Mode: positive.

{"title": "F1", "precMz": 716.5231, "z": "1+", "data": [[81.0644, 12], [95.0861, 11, "C7H11+"], [107.0941, 10], [176.0639, 8], [184.0702, 71], [193.1591, 8, "C13H21O+"], [239.2381, 10, "C16H31O+"], [263.2344, 8, "C18H31O+"], [282.2862, 8], [306.2777, 9, "C20H36NO+"], [313.2651, 13], [325.2035, 9], [337.2691, 10], [360.1443, 8], [449.1989, 9], [509.2595, 8], [573.4791, 9], [574.4838, 12, "C36H64NO4+"], [575.2309, 8], [575.5005, 100, "C37H67O4+"], [576.5027, 46], [577.5051, 9]]}
The ion is C39H75NO8P+. Class: Glycerophospholipids. Observed at 513 s.

{"title": "F2", "precMz": 538.3839, "z": "1+", "data": [[64.9938, 12], [97.0917, 12], [98.9792, 11], [99.0762, 11], [109.1071, 11], [111.1118, 15], [119.0527, 12], [122.1066, 11], [123.1214, 11], [132.9888, 11], [200.1420, 12, "C14H18N+"], [215.0569, 12], [226.0654, 15], [279.7498, 11], [323.3252, 12], [335.2201, 12], [393.3860, 11], [396.0598, 11], [396.7921, 11], [397.3656, 100, "C25H49O3+"], [398.3702, 25], [476.2903, 12]]}
lysophosphatidylethanolamine; LPE 22:0; C27H56NO7P; [M+H]+. Observed at 525 s.

{"title": "F3", "precMz": 874.6474, "z": "1+", "data": [[58.9574, 13], [86.0549, 15], [109.0989, 13], [130.0207, 14], [144.0585, 11], [184.0690, 46], [184.0950, 12, "C9H14NO3+"], [186.1263, 11, "C13H16N+"], [217.1406, 13], [339.2798, 22], [345.8770, 14], [366.1253, 11], [398.1873, 11], [506.9156, 12], [512.1838, 12], [560.3890, 11, "C26H59NO9P+"], [606.5900, 13], [609.1631, 13], [617.5247, 22, "C36H74O5P+"], [689.6423, 100, "C45H85O4+"], [690.6428, 39], [691.4128, 11]]}
PS 42:1, C48H92NO10P, [M+H]+; phosphatidylserine by its class-specific fragments. Observed at 529 s.

{"title": "F4", "precMz": 538.3847, "z": "1+", "data": [[85.0949, 8], [97.0946, 10], [98.9790, 6], [109.0967, 13], [121.0588, 6], [137.1334, 6, "C10H17+"], [143.0294, 6], [149.0617, 6], [150.0049, 6], [150.0968, 6], [155.0020, 8], [175.1067, 6], [178.1185, 7], [187.1990, 6], [264.2697, 6, "C18H34N+"], [282.2791, 10, "C18H36NO+"], [283.2671, 7], [341.3296, 8], [366.3688, 18, "C24H48NO+"], [367.3730, 10], [397.3652, 100, "C25H49O3+"], [398.3691, 43]]}
LPE 22:0, C27H56NO7P, [M+H]+; lysophosphatidylethanolamine by its class-specific fragments. Observed at 532 s.

{"title": "F5", "precMz": 780.5488, "z": "1+", "data": [[80.9435, 8], [123.1082, 9], [135.1109, 9], [151.1417, 9], [164.0095, 9, "C4H7NO4P+"], [171.1856, 11], [184.0709, 100], [185.0689, 11], [228.1955, 9, "C13H26NO2+"], [279.1649, 8], [341.3149, 8], [412.3939, 9, "C29H50N+"], [552.3994, 8, "C28H59NO7P+"], [605.5374, 7], [611.2793, 8], [620.5642, 8], [639.4976, 8], [639.5401, 8], [667.4788, 8], [723.5375, 8], [739.4736, 8], [780.5468, 9, "C44H79NO8P+ precursor"]]}
Fragments are those of a phosphatidylcholine. Mass fits PC 36:5, C44H78NO8P, as [M+H]+. Sum composition; the individual chains are not resolved. Observed at 532 s.

{"title": "F6", "precMz": 740.5224, "z": "1+", "data": [[87.0428, 12, "C4H7O2+"], [91.0497, 17], [97.0586, 12], [163.1418, 13], [164.0190, 13], [166.0800, 13], [169.1841, 14], [195.0679, 14], [203.1749, 19], [235.0519, 13], [239.2287, 19], [257.0746, 16], [270.8846, 14], [282.2713, 17], [313.2752, 57], [330.3184, 12], [367.2854, 19], [381.3680, 15, "C25H49O2+"], [475.4593, 12], [481.3248, 12, "C24H50O7P+"], [599.5006, 100, "C39H67O4+"], [600.5052, 38]]}
Level 3: PE 36:4 | C41H74NO8P | [M+H]+. Observed at 634 s.

{"title": "F7", "precMz": 538.5175, "z": "1+", "data": [[84.0273, 3], [95.0807, 3], [121.0968, 5], [150.9292, 3], [252.2640, 17], [253.2640, 3], [254.2671, 3], [257.2651, 3], [264.2653, 100], [264.3079, 3], [265.2684, 30], [266.2792, 3], [282.2767, 35, "C18H36NO+"], [282.3293, 4], [283.2753, 6], [299.3001, 3], [363.7939, 3], [382.3555, 3], [502.4875, 4], [520.5066, 4, "C34H66NO2+ loss of H2O"], [521.5015, 3], [536.6027, 4]]}
Head-group and chain ions give ceramide: Cer 18:1;O2/16:0, C34H67NO3, [M+H]+. Observed at 757 s.

{"title": "F8", "precMz": 520.5084, "z": "1+", "data": [[77.0339, 8], [81.0618, 7], [82.0611, 11], [95.0788, 7], [109.0971, 8], [147.0087, 7], [169.1452, 8], [176.0590, 7], [185.8258, 8], [220.1099, 9], [222.2178, 7], [252.2637, 18], [253.2752, 7], [254.9656, 6], [256.2647, 7, "C16H34NO+"], [264.2674, 100, "C18H34N+"], [265.2707, 30], [266.2745, 12], [270.3056, 7], [282.2032, 8], [282.2766, 23, "C18H36NO+"], [283.2776, 11]]}
Head-group and chain ions give ceramide: Cer 18:1;O2/16:0, C34H67NO3, [M+H-H2O]+. Observed at 760 s.

{"title": "F9", "precMz": 663.4554, "z": "1+", "data": [[118.0899, 8], [184.8869, 7], [202.8604, 7], [252.2674, 7], [380.2512, 9], [393.1394, 6], [439.2050, 22, "C26H32O4P+"], [440.2067, 10], [442.1165, 7], [458.1600, 7], [475.9368, 7], [495.2664, 100, "C30H40O4P+"], [496.2708, 23], [497.2730, 9], [551.3270, 67, "C34H48O4P+"], [552.3301, 18], [553.3225, 6], [607.3937, 28, "C38H56O4P+ loss of C4H8"], [608.3947, 11], [660.6271, 9], [661.5361, 7], [663.4525, 14, "C42H64O4P+ precursor"]]}
Tentative: Tris(2,4-di-tert-butylphenyl)phosphate (C42H63O4P, [M+H]+), CC(C)(C)c1ccc(OP(=O)(Oc2ccc(C(C)(C)C)cc2C(C)(C)C)Oc2ccc(C(C)(C)C)cc2C(C)(C)C)c(C(C)(C)C)c1, or a close isomer. Class: Organic acids and derivatives / Organic phosphoric acids and derivatives. Observed at 780 s.

{"title": "F10", "precMz": 663.4533, "z": "1+", "data": [[87.0397, 5], [147.1095, 3], [282.2797, 3], [307.1055, 4], [307.2577, 4], [383.1379, 4, "C22H24O4P+"], [439.2014, 34, "C26H32O4P+"], [440.2049, 7], [440.2608, 5], [469.1339, 4], [495.2643, 100, "C30H40O4P+"], [496.2663, 33], [497.2714, 9], [551.3256, 76, "C34H48O4P+"], [552.1747, 4], [552.3318, 31], [552.4473, 4], [553.3356, 12], [607.3882, 47, "C38H56O4P+ loss of C4H8"], [608.3887, 21], [609.4022, 11, "C38H58O4P+ loss of C4H6"], [663.4523, 14, "C42H64O4P+ precursor"]]}
C42H63O4P, seen as [M+H]+. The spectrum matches Tris(2,4-di-tert-butylphenyl)phosphate, c1c(C(C)(C)C)ccc(OP(=O)(Oc2ccc(C(C)(C)C)cc2C(C)(C)C)Oc2ccc(C(C)(C)C)cc2C(C)(C)C)c1C(C)(C)C (MSI level 2). Isomers are not excluded. Observed at 783 s.

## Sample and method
Source given for the study: Homo sapiens
Acquired on: maXis
Preparation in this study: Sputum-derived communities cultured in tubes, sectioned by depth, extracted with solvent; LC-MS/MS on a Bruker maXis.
Material: sputum culture section
Treatment: untreated
Title: 3D WinCF Tubes
